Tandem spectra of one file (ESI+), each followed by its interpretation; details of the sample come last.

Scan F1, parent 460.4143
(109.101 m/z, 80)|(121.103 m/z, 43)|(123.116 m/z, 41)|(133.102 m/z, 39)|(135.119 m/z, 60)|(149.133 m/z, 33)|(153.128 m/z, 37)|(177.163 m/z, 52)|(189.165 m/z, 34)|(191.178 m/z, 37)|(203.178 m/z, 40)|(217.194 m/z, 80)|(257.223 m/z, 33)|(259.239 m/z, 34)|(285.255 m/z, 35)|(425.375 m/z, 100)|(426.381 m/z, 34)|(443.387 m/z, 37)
Ion C30H54NO2+, likely [M+NH4]+ of C30H50O2; structure open. Confidence 0.90. It comes off at 14.3 min.
Assigned peaks: 109.101 C8H13+; 121.103 C9H13+; 123.116 C9H15+; 133.102 C10H13+; 149.133 C11H17+; 153.128 C10H17O+; 177.163 C13H21+; 189.165 C14H21+; 191.178 C14H23+; 203.178 C15H23+; 217.194 C16H25+; 257.223 C19H29+; 259.239 C19H31+; 285.255 C21H33+; 425.375 C30H49O+ loss of H2O + NH3; 443.387 C30H51O2+ loss of NH3

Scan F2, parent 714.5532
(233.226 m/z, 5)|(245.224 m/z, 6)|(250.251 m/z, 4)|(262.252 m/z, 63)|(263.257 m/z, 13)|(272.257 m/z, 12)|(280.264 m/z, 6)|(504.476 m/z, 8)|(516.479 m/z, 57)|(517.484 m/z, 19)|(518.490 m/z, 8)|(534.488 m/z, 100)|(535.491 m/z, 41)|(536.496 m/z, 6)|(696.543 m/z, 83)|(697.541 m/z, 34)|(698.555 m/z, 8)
Ion C40H76NO9+, likely [M+H]+ of C40H75NO9; structure open. Class: Sphingolipids. Confidence 0.99. It comes off at 14.7 min.
Assigned peaks: 233.226 C17H29+; 245.224 C18H29+; 250.251 C17H32N+; 262.252 C18H32N+; 272.257 C16H34NO2+; 280.264 C18H34NO+; 504.476 C33H62NO2+; 516.479 C34H62NO2+; 534.488 C34H64NO3+; 696.543 C40H74NO8+ loss of H2O

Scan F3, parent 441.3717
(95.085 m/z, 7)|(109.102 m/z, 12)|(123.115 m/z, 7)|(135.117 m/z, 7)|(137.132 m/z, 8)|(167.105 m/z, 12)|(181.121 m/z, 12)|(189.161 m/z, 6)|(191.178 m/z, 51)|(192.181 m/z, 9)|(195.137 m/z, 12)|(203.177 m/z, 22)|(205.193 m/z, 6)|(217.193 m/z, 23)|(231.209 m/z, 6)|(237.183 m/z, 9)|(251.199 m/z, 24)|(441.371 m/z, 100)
The ion is C30H49O2+. Confidence 1.00. It comes off at 14.9 min.
Assigned peaks: 95.085 C7H11+; 109.102 C8H13+; 123.115 C9H15+; 135.117 C10H15+; 137.132 C10H17+; 167.105 C10H15O2+; 181.121 C11H17O2+; 189.161 C14H21+; 191.178 C14H23+; 195.137 C12H19O2+; 203.177 C15H23+; 205.193 C15H25+; 217.193 C16H25+; 231.209 C17H27+; 237.183 C15H25O2+; 251.199 C16H27O2+; 441.371 C30H49O2+ precursor

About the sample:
Instrument: Maxis II q-TOF
Study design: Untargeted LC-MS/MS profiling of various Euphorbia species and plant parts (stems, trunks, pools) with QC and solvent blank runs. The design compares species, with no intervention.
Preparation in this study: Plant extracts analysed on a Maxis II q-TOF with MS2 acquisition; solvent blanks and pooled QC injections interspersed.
Run type: pooled QC
Dataset: Various plant parts
